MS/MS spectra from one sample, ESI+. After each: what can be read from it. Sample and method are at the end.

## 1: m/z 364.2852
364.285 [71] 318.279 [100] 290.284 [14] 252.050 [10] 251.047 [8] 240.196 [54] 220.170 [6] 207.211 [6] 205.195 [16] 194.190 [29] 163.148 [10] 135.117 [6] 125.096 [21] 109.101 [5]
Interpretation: The ion is C22H38NO3+. Observed at 5.5 min.
Assigned peaks: 364.285 precursor; 318.279 C21H36NO+ loss of CH2O2; 290.284 C20H36N+ loss of C2H2O3; 240.196 C14H26NO2+; 220.170 C14H22NO+; 207.211 C15H27+; 205.195 C15H25+; 194.190 C13H24N+; 163.148 C12H19+; 135.117 C10H15+; 125.096 C8H13O+; 109.101 C8H13+

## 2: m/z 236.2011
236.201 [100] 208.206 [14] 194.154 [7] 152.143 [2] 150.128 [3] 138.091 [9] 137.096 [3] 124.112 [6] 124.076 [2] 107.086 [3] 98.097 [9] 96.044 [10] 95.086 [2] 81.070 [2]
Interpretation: Ion C15H26NO+, likely [M+H]+ of C15H25NO; structure open. Observed at 5.6 min.
Assigned peaks: 236.201 precursor; 208.206 C14H26N+ loss of CO; 194.154 C12H20NO+ loss of C3H6; 152.143 C10H18N+ loss of C5H8O; 150.128 C10H16N+ loss of C5H10O; 138.091 C8H12NO+ loss of C7H14; 137.096 C9H13O+ loss of C6H13N; 124.112 C8H14N+; 124.076 C7H10NO+; 107.086 C8H11+; 98.097 C6H12N+; 96.044 C5H6NO+; 95.086 C7H11+; 81.070 C6H9+

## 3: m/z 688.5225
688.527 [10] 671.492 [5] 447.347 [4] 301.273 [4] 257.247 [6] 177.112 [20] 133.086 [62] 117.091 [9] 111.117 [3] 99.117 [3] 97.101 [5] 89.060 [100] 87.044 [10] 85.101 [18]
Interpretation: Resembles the [M+NH4]+ spectrum of Polidocanol (CCCCCCCCCCCCOCCOCCOCCOCCOCCOCCOCCOCCOCCO, m/z 600.4681); the precursor differs by +C4H8O2. That gives C34H70O12 ([M+NH4]+). The scaffold is a hypothesis. Observed at 5.4 min.
Assigned peaks: 688.527 precursor; 671.492 C34H71O12+ loss of NH3; 301.273 C18H37O3+; 257.247 C16H33O2+; 177.112 C8H17O4+; 133.086 C6H13O3+; 117.091 C6H13O2+; 111.117 C8H15+; 99.117 C7H15+; 97.101 C7H13+; 89.060 C4H9O2+; 87.044 C4H7O2+; 85.101 C6H13+

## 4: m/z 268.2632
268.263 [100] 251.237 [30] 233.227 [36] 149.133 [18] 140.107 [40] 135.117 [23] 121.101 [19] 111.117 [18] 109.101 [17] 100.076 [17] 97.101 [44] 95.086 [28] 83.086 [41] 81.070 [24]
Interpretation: The ion is C17H34NO+. Class: Fatty Acyls. Possibly formed in the source. Observed at 5.6 min.
Assigned peaks: 268.263 precursor; 251.237 C17H31O+ loss of NH3; 233.227 C17H29+ loss of H2O + NH3; 140.107 C8H14NO+; 135.117 C10H15+; 121.101 C9H13+; 111.117 C8H15+; 109.101 C8H13+; 100.076 C5H10NO+; 97.101 C7H13+; 95.086 C7H11+; 83.086 C6H11+; 81.070 C6H9+

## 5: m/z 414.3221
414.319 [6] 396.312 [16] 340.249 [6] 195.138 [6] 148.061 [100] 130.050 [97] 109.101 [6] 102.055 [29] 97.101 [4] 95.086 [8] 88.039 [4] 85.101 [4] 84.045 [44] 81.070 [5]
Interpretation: Putatively Glu-C18:0 (C23H43NO5, [M+H]+): CCCCCCCCCCCCCCCCCC(=O)NC(CCC(=O)O)C(=O)O Chain isomers are possible. Observed at 5.6 min.
Assigned peaks: 414.319 precursor; 148.061 C5H10NO4+; 130.050 C5H8NO3+; 109.101 C8H13+; 102.055 C4H8NO2+; 97.101 C7H13+; 95.086 C7H11+; 85.101 C6H13+; 84.045 C4H6NO+; 81.070 C6H9+

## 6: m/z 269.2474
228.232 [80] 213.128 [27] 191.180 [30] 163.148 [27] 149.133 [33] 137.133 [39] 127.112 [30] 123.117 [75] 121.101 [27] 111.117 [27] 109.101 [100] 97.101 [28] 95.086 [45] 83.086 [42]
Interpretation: The ion is C17H33O2+. Observed at 5.3 min.
Assigned peaks: 191.180 C14H23+ loss of C3H10O2; 137.133 C10H17+; 127.112 C8H15O+; 123.117 C9H15+; 121.101 C9H13+; 111.117 C8H15+; 109.101 C8H13+; 97.101 C7H13+; 95.086 C7H11+; 83.086 C6H11+

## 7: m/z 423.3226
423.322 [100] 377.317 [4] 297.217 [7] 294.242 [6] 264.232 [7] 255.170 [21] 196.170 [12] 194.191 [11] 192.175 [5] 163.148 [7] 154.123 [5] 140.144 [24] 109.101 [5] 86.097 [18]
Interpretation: Best ion formula, uncertain: C24H43N2O4+. Observed at 5.5 min.
Assigned peaks: 423.322 precursor; 377.317 C23H41N2O2+ loss of CH2O2; 297.217 C16H29N2O3+; 294.242 C18H32NO2+; 264.232 C17H30NO+; 255.170 C13H23N2O3+; 196.170 C12H22NO+; 194.191 C13H24N+; 192.175 C13H22N+; 163.148 C12H19+; 154.123 C9H16NO+; 140.144 C9H18N+; 109.101 C8H13+; 86.097 C5H12N+

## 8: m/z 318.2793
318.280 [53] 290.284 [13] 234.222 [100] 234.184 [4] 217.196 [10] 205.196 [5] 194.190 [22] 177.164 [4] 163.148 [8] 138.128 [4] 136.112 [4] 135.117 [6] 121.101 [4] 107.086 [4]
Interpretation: The ion is C21H36NO+. Observed at 5.6 min.
Assigned peaks: 318.280 precursor; 290.284 C20H36N+ loss of CO; 234.222 C16H28N+ loss of C5H8O; 234.184 C15H24NO+ loss of C6H12; 217.196 C16H25+; 205.196 C15H25+; 194.190 C13H24N+; 177.164 C13H21+; 163.148 C12H19+; 136.112 C9H14N+; 135.117 C10H15+; 121.101 C9H13+

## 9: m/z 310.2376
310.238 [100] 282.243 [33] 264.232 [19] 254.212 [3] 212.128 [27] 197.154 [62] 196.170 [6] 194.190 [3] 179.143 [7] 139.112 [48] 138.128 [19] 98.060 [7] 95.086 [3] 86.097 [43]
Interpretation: The ion is C18H32NO3+. Observed at 5.6 min.
Assigned peaks: 310.238 precursor; 282.243 C17H32NO2+ loss of CO; 264.232 C17H30NO+ loss of CH2O2; 254.212 C15H28NO2+ loss of C3H4O; 212.128 C11H18NO3+ loss of C7H14; 197.154 C12H21O2+; 196.170 C12H22NO+; 194.190 C13H24N+; 179.143 C12H19O+; 139.112 C9H15O+; 138.128 C9H16N+; 98.060 C5H8NO+; 95.086 C7H11+; 86.097 C5H12N+

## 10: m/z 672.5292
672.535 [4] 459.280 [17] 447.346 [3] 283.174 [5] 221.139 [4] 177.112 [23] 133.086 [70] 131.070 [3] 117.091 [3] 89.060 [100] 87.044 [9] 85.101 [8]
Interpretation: Ion C34H74NO11+, likely [M+NH4]+ of C34H70O11; structure open. Class: Organooxygen compounds. Observed at 5.7 min.
Chance of each structure for C34H70O11 [M+NH4]+: CCCCCCCCCCCCCCOCCOCCOCCOCCOCCOCCOCCOCCOCCOCCO 0.28; CCCCCCCCCCCCC(C)OCCOCCOCCOCCOCCOCCOCCOCCOCCOCCO (in silico) 0.05; not listed 0.67
Assigned peaks: 459.280 C20H43O11+; 283.174 C12H27O7+; 221.139 C10H21O5+; 177.112 C8H17O4+; 133.086 C6H13O3+; 89.060 C4H9O2+; 87.044 C4H7O2+; 85.101 C6H13+

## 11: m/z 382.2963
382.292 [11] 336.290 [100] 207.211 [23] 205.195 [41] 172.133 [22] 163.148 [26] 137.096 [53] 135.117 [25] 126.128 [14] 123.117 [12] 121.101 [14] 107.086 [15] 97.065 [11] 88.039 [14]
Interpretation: The ion is C22H40NO4+. Observed at 5.6 min.
Assigned peaks: 382.292 precursor; 336.290 C21H38NO2+ loss of CH2O2; 207.211 C15H27+; 205.195 C15H25+; 172.133 C9H18NO2+; 163.148 C12H19+; 137.096 C9H13O+; 135.117 C10H15+; 126.128 C8H16N+; 123.117 C9H15+; 121.101 C9H13+; 107.086 C8H11+; 97.065 C6H9O+; 88.039 C3H6NO2+

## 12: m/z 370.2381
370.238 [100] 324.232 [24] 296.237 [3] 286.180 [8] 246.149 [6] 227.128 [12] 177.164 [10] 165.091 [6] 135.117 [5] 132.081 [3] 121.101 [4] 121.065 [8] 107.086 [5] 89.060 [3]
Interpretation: The ion is C23H32NO3+. Observed at 5.4 min.
Assigned peaks: 370.238 precursor; 324.232 C22H30NO+ loss of CH2O2; 296.237 C21H30N+ loss of C2H2O3; 286.180 C18H24NO2+ loss of C5H8O; 246.149 C15H20NO2+; 177.164 C13H21+; 165.091 C10H13O2+; 135.117 C10H15+; 132.081 C9H10N+; 121.101 C9H13+; 121.065 C8H9O+; 107.086 C8H11+

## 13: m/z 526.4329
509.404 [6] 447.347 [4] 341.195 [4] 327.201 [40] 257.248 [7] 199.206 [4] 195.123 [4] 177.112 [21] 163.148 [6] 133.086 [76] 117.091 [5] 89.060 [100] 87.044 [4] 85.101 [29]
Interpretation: Ion C27H60NO8+, likely [M+NH4]+ of C27H56O8; structure open. Observed at 5.6 min.
Chance of each structure for C27H56O8 [M+NH4]+: CCCCCCCCCCCCCOCCOCCOCCOCCOCCOCCOCCO 0.19; CCCCCCCCCCCC(C)OCCOCCOCCOCCOCCOCCOCCO (in silico) 0.10; not listed 0.71
Assigned peaks: 509.404 C27H57O8+ loss of NH3; 327.201 C14H31O8+; 257.248 C16H33O2+; 199.206 C13H27O+; 195.123 C8H19O5+; 163.148 C12H19+; 117.091 C6H13O2+; 87.044 C4H7O2+; 85.101 C6H13+

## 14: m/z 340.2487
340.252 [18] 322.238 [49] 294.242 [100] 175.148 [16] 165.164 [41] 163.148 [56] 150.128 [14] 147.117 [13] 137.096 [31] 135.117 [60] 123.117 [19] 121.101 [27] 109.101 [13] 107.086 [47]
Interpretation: Ion C19H34NO4+, likely [M+H]+ of C19H33NO4; structure open. Observed at 5.3 min.
Assigned peaks: 340.252 precursor; 322.238 C19H32NO3+ loss of H2O; 294.242 C18H32NO2+ loss of CH2O2; 175.148 C13H19+; 165.164 C12H21+; 163.148 C12H19+; 150.128 C10H16N+; 147.117 C11H15+; 137.096 C9H13O+; 135.117 C10H15+; 123.117 C9H15+; 121.101 C9H13+; 109.101 C8H13+; 107.086 C8H11+

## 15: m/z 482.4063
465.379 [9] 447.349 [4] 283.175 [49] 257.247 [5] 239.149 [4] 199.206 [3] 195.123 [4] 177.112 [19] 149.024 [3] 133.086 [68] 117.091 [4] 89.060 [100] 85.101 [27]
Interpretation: Ion C25H56NO7+, likely [M+NH4]+ of C25H52O7; structure open. Class: Organooxygen compounds. Observed at 5.6 min.
Chance of each structure for C25H52O7 [M+NH4]+: CCCCCCCCCCCCCOCCOCCOCCOCCOCCOCCO 0.30; CC(C)CCCCCCCCCCOCCOCCOCCOCCOCCOCCO 0.09; not listed 0.61
Assigned peaks: 465.379 C25H53O7+ loss of NH3; 283.175 C12H27O7+; 257.247 C16H33O2+; 117.091 C6H13O2+; 85.101 C6H13+

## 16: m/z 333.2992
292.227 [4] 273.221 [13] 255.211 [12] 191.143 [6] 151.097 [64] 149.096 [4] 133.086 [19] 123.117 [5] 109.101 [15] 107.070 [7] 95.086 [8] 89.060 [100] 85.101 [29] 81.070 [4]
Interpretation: The ion is C19H41O4+. Observed at 5.6 min.
Assigned peaks: 151.097 C6H15O4+; 123.117 C9H15+; 109.101 C8H13+; 107.070 C4H11O3+; 95.086 C7H11+; 85.101 C6H13+; 81.070 C6H9+

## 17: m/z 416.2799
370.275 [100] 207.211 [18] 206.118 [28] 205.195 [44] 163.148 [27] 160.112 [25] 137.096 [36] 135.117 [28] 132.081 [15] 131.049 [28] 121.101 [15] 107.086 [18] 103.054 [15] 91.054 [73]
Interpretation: Ion C25H38NO4+, likely [M+H]+ of C25H37NO4; structure open. Observed at 5.6 min.
Assigned peaks: 370.275 C24H36NO2+ loss of CH2O2; 207.211 C15H27+; 206.118 C12H16NO2+; 205.195 C15H25+; 163.148 C12H19+; 160.112 C11H14N+; 137.096 C9H13O+; 135.117 C10H15+; 132.081 C9H10N+; 131.049 C9H7O+; 121.101 C9H13+; 107.086 C8H11+; 103.054 C8H7+; 91.054 C7H7+

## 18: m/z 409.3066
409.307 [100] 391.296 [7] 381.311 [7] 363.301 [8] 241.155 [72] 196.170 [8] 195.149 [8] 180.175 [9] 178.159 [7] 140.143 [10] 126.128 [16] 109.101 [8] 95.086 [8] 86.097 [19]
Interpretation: Ion C23H41N2O4+, likely [M+H]+ of C23H40N2O4; structure open. Observed at 5.5 min.
Assigned peaks: 409.307 precursor; 391.296 C23H39N2O3+ loss of H2O; 381.311 C22H41N2O3+ loss of CO; 363.301 C22H39N2O2+ loss of CH2O2; 241.155 C12H21N2O3+; 196.170 C12H22NO+; 195.149 C11H19N2O+; 180.175 C12H22N+; 178.159 C12H20N+; 140.143 C9H18N+; 126.128 C8H16N+; 109.101 C8H13+; 95.086 C7H11+; 86.097 C5H12N+

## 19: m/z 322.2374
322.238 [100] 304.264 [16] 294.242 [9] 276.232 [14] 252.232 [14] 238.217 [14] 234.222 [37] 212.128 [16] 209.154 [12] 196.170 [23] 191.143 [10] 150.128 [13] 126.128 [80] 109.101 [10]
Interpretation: The ion is C19H32NO3+. Observed at 5.6 min.
Assigned peaks: 322.238 precursor; 294.242 C18H32NO2+ loss of CO; 276.232 C18H30NO+ loss of CH2O2; 252.232 C16H30NO+ loss of C3H2O2; 238.217 C15H28NO+ loss of C4H4O2; 234.222 C16H28N+ loss of C3H4O3; 212.128 C11H18NO3+; 209.154 C13H21O2+; 196.170 C12H22NO+; 191.143 C13H19O+; 150.128 C10H16N+; 126.128 C8H16N+; 109.101 C8H13+

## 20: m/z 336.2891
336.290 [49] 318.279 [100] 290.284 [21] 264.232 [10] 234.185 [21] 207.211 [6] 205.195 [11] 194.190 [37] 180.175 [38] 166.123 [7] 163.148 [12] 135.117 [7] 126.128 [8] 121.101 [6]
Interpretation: The ion is C21H38NO2+. Observed at 5.7 min.
Assigned peaks: 336.290 precursor; 318.279 C21H36NO+ loss of H2O; 290.284 C20H36N+ loss of CH2O2; 264.232 C17H30NO+ loss of C4H8O; 234.185 C15H24NO+; 207.211 C15H27+; 205.195 C15H25+; 194.190 C13H24N+; 180.175 C12H22N+; 166.123 C10H16NO+; 163.148 C12H19+; 135.117 C10H15+; 126.128 C8H16N+; 121.101 C9H13+

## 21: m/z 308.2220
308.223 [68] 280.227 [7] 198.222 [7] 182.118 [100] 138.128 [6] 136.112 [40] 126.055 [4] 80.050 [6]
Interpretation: The ion is C18H30NO3+. Observed at 5.4 min.
Assigned peaks: 308.223 precursor; 280.227 C17H30NO2+ loss of CO; 182.118 C10H16NO2+; 138.128 C9H16N+; 136.112 C9H14N+; 80.050 C5H6N+

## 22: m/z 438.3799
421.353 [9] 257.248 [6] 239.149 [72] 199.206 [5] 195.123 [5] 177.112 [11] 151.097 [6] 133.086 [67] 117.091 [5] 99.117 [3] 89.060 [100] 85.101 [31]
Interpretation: Ion C23H52NO6+, likely [M+NH4]+ of C23H48O6; structure open. Class: Organooxygen compounds. Observed at 5.6 min.
Chance of each structure for C23H48O6 [M+NH4]+: 2-[2-[2-[2-(2-tridecoxyethoxy)ethoxy]ethoxy]ethoxy]ethanol, CCCCCCCCCCCCCOCCOCCOCCOCCOCCO 0.30; not listed 0.70
Assigned peaks: 421.353 C23H49O6+ loss of NH3; 239.149 C10H23O6+; 199.206 C13H27O+; 195.123 C8H19O5+; 151.097 C6H15O4+; 117.091 C6H13O2+; 85.101 C6H13+

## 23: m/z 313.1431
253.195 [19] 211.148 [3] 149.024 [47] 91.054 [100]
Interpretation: Benzyl butyl phthalate, CCCCOC(=O)c1ccccc1C(=O)OCc1ccccc1 or a close isomer (C19H20O4, [M+H]+). Class: Benzene and substituted derivatives. Observed at 5.3 min.
Chance of each structure for C19H20O4 [M+H]+: Benzyl butyl phthalate, CCCCOC(=O)c1ccccc1C(=O)OCc1ccccc1 0.93; not listed 0.07
Assigned peaks: 149.024 C8H5O3+; 91.054 C7H7+

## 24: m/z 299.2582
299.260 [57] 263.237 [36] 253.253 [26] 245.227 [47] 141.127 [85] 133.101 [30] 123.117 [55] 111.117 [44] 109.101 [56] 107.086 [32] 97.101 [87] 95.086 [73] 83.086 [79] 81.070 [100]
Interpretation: The ion is C18H35O3+. Observed at 5.5 min.
Assigned peaks: 299.260 precursor; 263.237 C18H31O+ loss of 2 H2O; 253.253 C17H33O+ loss of CH2O2; 245.227 C18H29+ loss of 3 H2O; 141.127 C9H17O+; 133.101 C10H13+; 123.117 C9H15+; 111.117 C8H15+; 109.101 C8H13+; 107.086 C8H11+; 97.101 C7H13+; 95.086 C7H11+; 83.086 C6H11+; 81.070 C6H9+

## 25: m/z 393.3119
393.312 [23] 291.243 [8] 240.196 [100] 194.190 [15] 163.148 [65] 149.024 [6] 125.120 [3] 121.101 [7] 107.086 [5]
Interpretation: Best ion formula, uncertain: C23H41N2O3+. Observed at 5.5 min.
Assigned peaks: 393.312 precursor; 291.243 C18H31N2O+; 240.196 C14H26NO2+; 194.190 C13H24N+; 163.148 C12H19+; 149.024 C8H5O3+; 121.101 C9H13+; 107.086 C8H11+

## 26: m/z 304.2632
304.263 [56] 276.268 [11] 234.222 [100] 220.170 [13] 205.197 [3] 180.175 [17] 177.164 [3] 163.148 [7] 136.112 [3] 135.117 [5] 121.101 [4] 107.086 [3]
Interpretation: The ion is C20H34NO+. Observed at 5.6 min.
Assigned peaks: 304.263 precursor; 276.268 C19H34N+ loss of CO; 234.222 C16H28N+ loss of C4H6O; 220.170 C14H22NO+ loss of C6H12; 180.175 C12H22N+; 163.148 C12H19+; 135.117 C10H15+

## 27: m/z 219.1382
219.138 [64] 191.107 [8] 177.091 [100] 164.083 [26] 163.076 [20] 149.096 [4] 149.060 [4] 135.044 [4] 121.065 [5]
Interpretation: The ion is C14H19O2+. Observed at 5.6 min.
Chance of each structure for C14H18O2 [M+H]+: 2,2,7,7-tetramethyl-3,6-dihydrofuro[3,2-g][1]benzofuran, CC1(C)Cc2ccc3c(c2O1)OC(C)(C)C3 0.12; 3,8-dimethyl-2,3,4,7,8,9-hexahydropyrano[2,3-g]chromene, CC1COc2cc3c(cc2C1)OCC(C)C3 0.05; 2,2-dimethyl-7-(2-methylprop-2-enoxy)-3H-1-benzofuran, C=C(C)COc1cccc2c1OC(C)(C)C2 0.04; not listed 0.79
Assigned peaks: 219.138 precursor; 191.107 C12H15O2+ loss of C2H4; 177.091 C11H13O2+ loss of C3H6; 164.083 C10H12O2+•; 163.076 C10H11O2+ loss of C4H8; 149.096 C10H13O+ loss of C4H6O; 121.065 C8H9O+ loss of C6H10O

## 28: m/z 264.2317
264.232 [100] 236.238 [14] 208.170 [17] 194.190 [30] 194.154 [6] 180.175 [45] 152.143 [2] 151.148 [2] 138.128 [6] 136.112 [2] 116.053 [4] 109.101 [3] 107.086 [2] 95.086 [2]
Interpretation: The ion is C17H30NO+. Observed at 5.3 min.
Assigned peaks: 264.232 precursor; 236.238 C16H30N+ loss of CO; 208.170 C13H22NO+ loss of C4H8; 194.190 C13H24N+ loss of C4H6O; 194.154 C12H20NO+ loss of C5H10; 180.175 C12H22N+ loss of C5H8O; 152.143 C10H18N+; 151.148 C11H19+; 138.128 C9H16N+; 136.112 C9H14N+; 109.101 C8H13+; 107.086 C8H11+; 95.086 C7H11+

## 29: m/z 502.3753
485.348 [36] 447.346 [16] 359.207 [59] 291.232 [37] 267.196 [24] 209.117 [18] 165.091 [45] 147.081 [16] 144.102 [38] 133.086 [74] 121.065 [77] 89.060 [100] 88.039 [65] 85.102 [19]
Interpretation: The ion is C27H52NO7+. Class: Benzene and substituted derivatives. Observed at 5.4 min.
Assigned peaks: 485.348 C27H49O7+ loss of NH3; 359.207 C18H31O7+; 267.196 C16H27O3+; 209.117 C12H17O3+; 165.091 C10H13O2+; 147.081 C10H11O+; 121.065 C8H9O+; 85.102 C6H13+

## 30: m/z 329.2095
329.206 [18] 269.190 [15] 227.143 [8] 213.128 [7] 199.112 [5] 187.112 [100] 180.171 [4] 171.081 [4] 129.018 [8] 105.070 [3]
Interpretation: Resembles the [M+H]+ spectrum of 1,4a-dimethyl-9-oxo-7-propan-2-yl-3,4,10,10a-tetrahydro-2H-phenanthrene-1-carboxylic acid (CC(C)c1ccc2c(c1)C(=O)CC1C(C)(C(=O)O)CCCC21C, m/z 315.1955); the precursor differs by +CH2. So [M+H]+ of C21H28O3. The link is tentative. Observed at 5.5 min.
Assigned peaks: 269.190 C19H25O+ loss of C2H4O2; 227.143 C16H19O+; 213.128 C15H17O+; 199.112 C14H15O+; 187.112 C13H15O+; 171.081 C12H11O+

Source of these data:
Sample origin: Amycolatopsis
Mass spectrometer: Q-Exactive
Preparation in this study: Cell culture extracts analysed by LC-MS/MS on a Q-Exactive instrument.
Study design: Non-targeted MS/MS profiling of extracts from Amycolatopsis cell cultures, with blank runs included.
Method: Q-Exactive LC-MS/MS
Material: cell culture extract
Project: Amycolatopsis Extracts
